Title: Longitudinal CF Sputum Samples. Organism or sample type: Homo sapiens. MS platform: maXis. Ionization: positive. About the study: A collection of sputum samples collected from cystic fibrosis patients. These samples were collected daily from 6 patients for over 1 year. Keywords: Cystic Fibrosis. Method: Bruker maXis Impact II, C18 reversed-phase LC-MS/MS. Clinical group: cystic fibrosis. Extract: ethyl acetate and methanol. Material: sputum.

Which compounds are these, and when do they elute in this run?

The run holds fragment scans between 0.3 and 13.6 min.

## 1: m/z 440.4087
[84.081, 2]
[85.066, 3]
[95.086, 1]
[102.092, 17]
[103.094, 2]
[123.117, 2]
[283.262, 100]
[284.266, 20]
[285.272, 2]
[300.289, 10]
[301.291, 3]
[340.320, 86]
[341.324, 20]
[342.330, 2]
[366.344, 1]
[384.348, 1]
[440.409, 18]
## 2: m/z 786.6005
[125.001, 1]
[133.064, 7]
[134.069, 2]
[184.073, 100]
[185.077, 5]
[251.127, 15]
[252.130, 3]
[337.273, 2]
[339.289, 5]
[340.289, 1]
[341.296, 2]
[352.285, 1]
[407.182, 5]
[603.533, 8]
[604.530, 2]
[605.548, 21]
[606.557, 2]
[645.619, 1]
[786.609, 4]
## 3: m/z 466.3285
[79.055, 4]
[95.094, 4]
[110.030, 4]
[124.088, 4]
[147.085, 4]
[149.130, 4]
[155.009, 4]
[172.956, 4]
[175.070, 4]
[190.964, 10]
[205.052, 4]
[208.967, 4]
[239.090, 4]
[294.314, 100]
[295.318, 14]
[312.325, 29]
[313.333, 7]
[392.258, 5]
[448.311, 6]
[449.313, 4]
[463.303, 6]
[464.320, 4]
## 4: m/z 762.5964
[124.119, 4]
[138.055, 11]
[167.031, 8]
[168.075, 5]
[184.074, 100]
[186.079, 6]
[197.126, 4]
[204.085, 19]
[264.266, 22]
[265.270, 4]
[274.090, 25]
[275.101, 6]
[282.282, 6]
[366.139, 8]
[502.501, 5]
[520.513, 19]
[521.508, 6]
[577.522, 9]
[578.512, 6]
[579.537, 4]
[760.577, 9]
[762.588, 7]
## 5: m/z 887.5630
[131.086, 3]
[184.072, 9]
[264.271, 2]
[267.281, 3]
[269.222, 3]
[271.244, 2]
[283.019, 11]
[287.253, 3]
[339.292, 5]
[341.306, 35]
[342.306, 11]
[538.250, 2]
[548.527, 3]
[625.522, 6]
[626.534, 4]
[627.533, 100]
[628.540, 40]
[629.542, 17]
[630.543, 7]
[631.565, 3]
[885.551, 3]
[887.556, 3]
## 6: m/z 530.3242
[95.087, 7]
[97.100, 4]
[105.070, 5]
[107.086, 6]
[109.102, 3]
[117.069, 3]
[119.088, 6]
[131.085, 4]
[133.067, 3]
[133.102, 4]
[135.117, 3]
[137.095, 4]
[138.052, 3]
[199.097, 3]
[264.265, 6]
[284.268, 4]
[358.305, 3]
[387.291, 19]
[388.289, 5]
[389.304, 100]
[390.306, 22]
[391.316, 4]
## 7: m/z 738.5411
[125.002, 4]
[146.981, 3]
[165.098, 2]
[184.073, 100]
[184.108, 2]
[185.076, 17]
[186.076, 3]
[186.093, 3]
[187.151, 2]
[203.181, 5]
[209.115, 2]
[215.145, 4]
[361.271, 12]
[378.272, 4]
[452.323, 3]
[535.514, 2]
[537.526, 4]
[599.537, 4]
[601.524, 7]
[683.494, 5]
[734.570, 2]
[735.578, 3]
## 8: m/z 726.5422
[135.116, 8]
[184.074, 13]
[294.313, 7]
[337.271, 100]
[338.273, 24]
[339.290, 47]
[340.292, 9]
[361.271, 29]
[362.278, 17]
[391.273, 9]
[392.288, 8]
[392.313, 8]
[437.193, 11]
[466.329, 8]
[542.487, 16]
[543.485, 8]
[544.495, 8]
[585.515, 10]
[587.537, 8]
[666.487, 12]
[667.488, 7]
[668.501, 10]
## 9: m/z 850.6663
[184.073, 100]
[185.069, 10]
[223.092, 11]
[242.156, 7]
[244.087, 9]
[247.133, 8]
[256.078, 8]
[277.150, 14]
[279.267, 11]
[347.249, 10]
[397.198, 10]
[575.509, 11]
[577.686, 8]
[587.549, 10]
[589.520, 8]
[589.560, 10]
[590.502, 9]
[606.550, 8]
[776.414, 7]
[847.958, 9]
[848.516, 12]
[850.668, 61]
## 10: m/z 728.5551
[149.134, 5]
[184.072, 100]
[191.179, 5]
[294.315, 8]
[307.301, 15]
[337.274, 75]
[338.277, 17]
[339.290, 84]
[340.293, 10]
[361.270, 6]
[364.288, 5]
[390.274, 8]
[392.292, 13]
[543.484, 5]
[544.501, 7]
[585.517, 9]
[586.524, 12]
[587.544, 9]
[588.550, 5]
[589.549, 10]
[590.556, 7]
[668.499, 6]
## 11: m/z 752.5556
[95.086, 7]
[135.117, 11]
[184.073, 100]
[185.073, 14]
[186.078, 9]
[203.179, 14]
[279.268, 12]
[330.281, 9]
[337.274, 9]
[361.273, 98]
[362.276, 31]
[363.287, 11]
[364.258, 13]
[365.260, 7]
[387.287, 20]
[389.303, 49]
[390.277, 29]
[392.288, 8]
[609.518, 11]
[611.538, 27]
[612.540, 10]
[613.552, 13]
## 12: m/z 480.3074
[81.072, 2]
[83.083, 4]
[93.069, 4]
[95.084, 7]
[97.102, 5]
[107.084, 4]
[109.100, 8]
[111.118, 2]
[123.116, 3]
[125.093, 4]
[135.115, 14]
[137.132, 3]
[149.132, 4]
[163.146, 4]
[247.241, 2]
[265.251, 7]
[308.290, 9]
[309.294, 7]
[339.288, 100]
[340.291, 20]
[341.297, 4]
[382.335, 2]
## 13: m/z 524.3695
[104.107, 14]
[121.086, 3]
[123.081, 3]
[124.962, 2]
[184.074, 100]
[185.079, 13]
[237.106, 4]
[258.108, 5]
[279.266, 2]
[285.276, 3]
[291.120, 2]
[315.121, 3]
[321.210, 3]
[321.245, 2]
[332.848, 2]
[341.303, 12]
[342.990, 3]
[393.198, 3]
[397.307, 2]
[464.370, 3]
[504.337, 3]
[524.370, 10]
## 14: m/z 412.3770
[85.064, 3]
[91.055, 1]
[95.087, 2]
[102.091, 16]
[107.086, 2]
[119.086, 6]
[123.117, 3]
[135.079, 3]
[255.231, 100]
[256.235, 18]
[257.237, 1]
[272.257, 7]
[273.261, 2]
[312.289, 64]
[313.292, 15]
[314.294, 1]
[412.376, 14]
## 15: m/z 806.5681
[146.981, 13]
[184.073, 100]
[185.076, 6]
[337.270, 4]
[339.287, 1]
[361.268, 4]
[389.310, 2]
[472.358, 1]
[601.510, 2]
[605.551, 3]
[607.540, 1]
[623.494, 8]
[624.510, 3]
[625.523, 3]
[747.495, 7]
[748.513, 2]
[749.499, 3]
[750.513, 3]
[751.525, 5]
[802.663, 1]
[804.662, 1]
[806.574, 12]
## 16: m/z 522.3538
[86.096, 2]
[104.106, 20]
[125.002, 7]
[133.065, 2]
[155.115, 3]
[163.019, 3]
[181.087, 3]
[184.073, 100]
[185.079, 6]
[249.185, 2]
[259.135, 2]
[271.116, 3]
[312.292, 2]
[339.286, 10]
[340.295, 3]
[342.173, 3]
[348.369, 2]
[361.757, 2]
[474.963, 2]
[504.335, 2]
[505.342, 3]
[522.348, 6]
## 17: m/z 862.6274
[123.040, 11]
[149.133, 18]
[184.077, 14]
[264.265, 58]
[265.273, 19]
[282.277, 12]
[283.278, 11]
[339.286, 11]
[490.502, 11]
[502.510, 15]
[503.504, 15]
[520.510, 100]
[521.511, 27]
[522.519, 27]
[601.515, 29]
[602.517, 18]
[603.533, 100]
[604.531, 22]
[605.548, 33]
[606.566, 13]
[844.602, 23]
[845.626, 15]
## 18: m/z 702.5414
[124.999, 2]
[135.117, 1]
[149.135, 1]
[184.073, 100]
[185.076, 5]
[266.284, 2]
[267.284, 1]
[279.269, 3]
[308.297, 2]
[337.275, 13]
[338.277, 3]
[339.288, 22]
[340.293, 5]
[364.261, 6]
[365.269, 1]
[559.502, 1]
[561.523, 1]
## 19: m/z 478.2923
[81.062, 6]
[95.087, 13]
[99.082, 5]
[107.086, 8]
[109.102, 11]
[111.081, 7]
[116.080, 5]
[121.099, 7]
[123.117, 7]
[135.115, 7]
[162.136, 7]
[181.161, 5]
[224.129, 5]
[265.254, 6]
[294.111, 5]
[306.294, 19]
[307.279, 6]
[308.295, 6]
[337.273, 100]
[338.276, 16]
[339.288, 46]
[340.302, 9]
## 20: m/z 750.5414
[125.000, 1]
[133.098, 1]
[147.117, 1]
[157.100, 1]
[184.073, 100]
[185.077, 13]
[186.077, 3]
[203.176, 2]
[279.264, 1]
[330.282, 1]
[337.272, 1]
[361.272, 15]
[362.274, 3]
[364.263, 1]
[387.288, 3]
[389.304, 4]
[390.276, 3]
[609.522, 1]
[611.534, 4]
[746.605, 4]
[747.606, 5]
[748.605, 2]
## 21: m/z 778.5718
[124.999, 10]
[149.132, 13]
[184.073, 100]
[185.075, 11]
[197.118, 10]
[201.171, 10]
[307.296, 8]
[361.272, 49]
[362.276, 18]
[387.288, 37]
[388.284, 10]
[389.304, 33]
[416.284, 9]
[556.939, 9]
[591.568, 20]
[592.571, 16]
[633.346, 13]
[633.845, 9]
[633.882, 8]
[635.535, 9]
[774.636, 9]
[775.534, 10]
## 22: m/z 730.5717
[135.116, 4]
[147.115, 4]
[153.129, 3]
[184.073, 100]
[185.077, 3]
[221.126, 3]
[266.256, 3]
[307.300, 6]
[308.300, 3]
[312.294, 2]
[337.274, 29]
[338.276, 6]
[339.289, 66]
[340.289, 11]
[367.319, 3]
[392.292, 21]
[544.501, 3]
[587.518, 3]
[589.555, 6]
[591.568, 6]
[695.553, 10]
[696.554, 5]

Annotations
1 (440.4087): Ion C27H54NO3+, likely [M+H]+ of C27H53NO3; structure open. Class: Fatty Acyls. Retention time: 8.0 min.
Peak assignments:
102.092 = C5H12NO+
283.262 = C18H35O2+
300.289 = C18H38NO2+
340.320 = C21H42NO2+
440.409 = C27H54NO3+ (precursor)
Structure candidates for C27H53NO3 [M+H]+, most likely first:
CCCCCCCCCCCCCCCC(=O)OCCN1C(C)(C)CC(O)CC1(C)C (in silico) (21%)
not listed (79%)
2 (786.6005): PC 36:2, C44H84NO8P, [M+H]+; phosphatidylcholine by its class-specific fragments. Retention time: 6.9 min.
Peak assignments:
133.064 = C9H9O+
251.127 = C14H19O4+
339.289 = C21H39O3+
603.533 = C39H71O4+
605.548 = C39H73O4+
3 (466.3285): Ion C23H49NO6P+, likely [M+H]+ of C23H48NO6P; structure open. (p = 0.91). Retention time: 7.6 min.
Peak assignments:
79.055 = C6H7+
155.009 = C3H8O5P+
294.314 = C20H40N+
312.325 = C20H42NO+
392.258 = C19H39NO5P+ loss of C4H10O
Structure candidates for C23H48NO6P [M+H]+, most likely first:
CCCCCCCCC=CCCCCCCCCNCCOP(=O)(O)OCC(O)CO (in silico) (9%)
not listed (91%)
4 (762.5964): Fragments are those of a phosphatidylcholine. Mass fits PC 34:0, C42H84NO8P, as [M+H]+. Sum composition; the individual chains are not resolved. Retention time: 6.3 min.
Peak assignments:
138.055 = C7H8NO2+
204.085 = C8H14NO5+
264.266 = C18H34N+
502.501 = C34H64NO+
577.522 = C37H69O4+
578.512 = C36H68NO4+
579.537 = C37H71O4+
5 (887.5630): Ion C47H84O13P+, likely [M+H]+ of C47H83O13P; structure open. (p = 0.95). Retention time: 7.5 min.
Peak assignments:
283.019 = C8H12O9P+
341.306 = C21H41O3+
625.522 = C41H69O4+
627.533 = C41H71O4+
6 (530.3242): lysophosphatidylethanolamine; LPE 22:4; C27H48NO7P; [M+H]+. Retention time: 6.7 min.
Peak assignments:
105.070 = C8H9+
107.086 = C8H11+
131.085 = C10H11+
264.265 = C18H34N+
387.291 = C25H39O3+
389.304 = C25H41O3+
7 (738.5411): Ion C42H77NO7P+, likely [M+H]+ of C42H76NO7P; structure open. Retention time: 8.0 min.
Peak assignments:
203.181 = C15H23+
361.271 = C23H37O3+
683.494 = C39H72O7P+ loss of C3H5N
8 (726.5422): Ion formula C41H77NO7P+; adduct and structure open. (p = 0.97). Retention time: 6.5 min.
Peak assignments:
135.116 = C10H15+
294.313 = C20H40N+
337.271 = C21H37O3+
339.290 = C21H39O3+
361.271 = C23H37O3+
362.278 = C19H41NO3P+
392.288 = C20H43NO4P+
392.313 = C24H42NO3+
466.329 = C23H49NO6P+
587.537 = C39H71O3+
666.487 = C38H69NO6P+ loss of C3H8O
668.501 = C38H71NO6P+ loss of C3H6O
9 (850.6663): Lipid: PC O-42:5 (C50H92NO7P, [M+H]+). Retention time: 7.1 min.
Peak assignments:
247.133 = C15H19O3+
279.267 = C19H35O+
587.549 = C36H76O3P+
589.520 = C38H69O4+
850.668 = C50H93NO7P+ (precursor)
10 (728.5551): Ion formula C41H79NO7P+; adduct and structure open. Retention time: 7.0 min.
Peak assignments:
191.179 = C14H23+
294.315 = C20H40N+
307.301 = C21H39O+
337.274 = C21H37O3+
339.290 = C21H39O3+
361.270 = C23H37O3+
390.274 = C20H41NO4P+
668.499 = C38H71NO6P+ loss of C3H8O
11 (752.5556): Ion formula C43H79NO7P+; adduct and structure open. Retention time: 8.2 min.
Peak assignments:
95.086 = C7H11+
135.117 = C10H15+
203.179 = C15H23+
279.268 = C19H35O+
330.281 = C22H36NO+
337.274 = C21H37O3+
361.273 = C23H37O3+
363.287 = C23H39O3+
364.258 = C18H39NO4P+
387.287 = C25H39O3+
389.303 = C25H41O3+
392.288 = C20H43NO4P+
611.538 = C41H71O3+
613.552 = C41H73O3+
12 (480.3074): lysophosphatidylethanolamine; LPE 18:1; C23H46NO7P; [M+H]+. Double-bond position and branching are not determined. Retention time: 6.8 min.
Peak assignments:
95.084 = C7H11+
97.102 = C7H13+
109.100 = C8H13+
135.115 = C10H15+
265.251 = C18H33O+
339.288 = C21H39O3+
13 (524.3695): Level 3: LPC 18:0 | C26H54NO7P | [M+H]+. Retention time: 7.4 min.
Peak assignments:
104.107 = C5H14NO+
258.108 = C8H21NO6P+
341.303 = C21H41O3+
524.370 = C26H55NO7P+ (precursor)
14 (412.3770): Ion C25H50NO3+, likely [M+H]+ of C25H49NO3; structure open. Retention time: 7.2 min.
Peak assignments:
102.091 = C5H12NO+
119.086 = C9H11+
255.231 = C16H31O2+
272.257 = C16H34NO2+
312.289 = C19H38NO2+
412.376 = C25H50NO3+ (precursor)
Structure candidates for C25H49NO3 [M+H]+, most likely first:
CCCCCCCCCCCCCC(=O)OCCN1C(C)(C)CC(O)CC1(C)C (in silico) (20%)
not listed (80%)
15 (806.5681): Ion C46H81NO8P+, likely [M+H]+ of C46H80NO8P; structure open. (p = 0.92). Retention time: 8.5 min.
Peak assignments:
747.495 = C43H72O8P+ loss of C3H9N
751.525 = C43H76O8P+ loss of C3H5N
806.574 = C46H81NO8P+ (precursor)
16 (522.3538): Lipid: LPC 18:1 (C26H52NO7P, [M+H]+). Double-bond position and branching are not determined. Retention time: 6.9 min.
Peak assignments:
104.106 = C5H14NO+
339.286 = C21H39O3+
522.348 = C26H53NO7P+ (precursor)
17 (862.6274): Ion C46H88NO13+, likely [M+H]+ of C46H87NO13; structure open. Class: Sphingolipids. Retention time: 6.8 min.
Peak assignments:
149.133 = C11H17+
264.265 = C18H34N+
282.277 = C18H36NO+
339.286 = C21H39O3+
520.510 = C34H66NO2+
522.519 = C34H68NO2+
603.533 = C39H71O4+
604.531 = C38H70NO4+
605.548 = C39H73O4+
18 (702.5414): Ion formula C39H77NO7P+; adduct and structure open. (p = 0.96). Retention time: 8.5 min.
Peak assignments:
339.288 = C21H39O3+
19 (478.2923): lysophosphatidylethanolamine; LPE 18:2; C23H44NO7P; [M+H]+. Retention time: 6.3 min.
Peak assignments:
95.087 = C7H11+
107.086 = C8H11+
109.102 = C8H13+
111.081 = C7H11O+
121.099 = C9H13+
123.117 = C9H15+
224.129 = C12H18NO3+
265.254 = C18H33O+
294.111 = C11H21NO6P+
337.273 = C21H37O3+
339.288 = C21H39O3+
20 (750.5414): Ion formula C43H77NO7P+; adduct and structure open. (p = 0.96). Retention time: 8.1 min.
Peak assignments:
361.272 = C23H37O3+
389.304 = C25H41O3+
21 (778.5718): Ion formula probably C45H81NO7P+. Retention time: 7.0 min.
Peak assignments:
124.999 = C2H6O4P+
149.132 = C11H17+
197.118 = C11H17O3+
307.296 = C21H39O+
361.272 = C23H37O3+
387.288 = C25H39O3+
388.284 = C24H38NO3+
389.304 = C25H41O3+
591.568 = C39H75O3+
22 (730.5717): Ion formula C41H81NO7P+; adduct and structure open. (p = 1.00). Retention time: 6.8 min.
Peak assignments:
135.116 = C10H15+
307.300 = C21H39O+
337.274 = C21H37O3+
339.289 = C21H39O3+
589.555 = C39H73O3+
591.568 = C39H75O3+
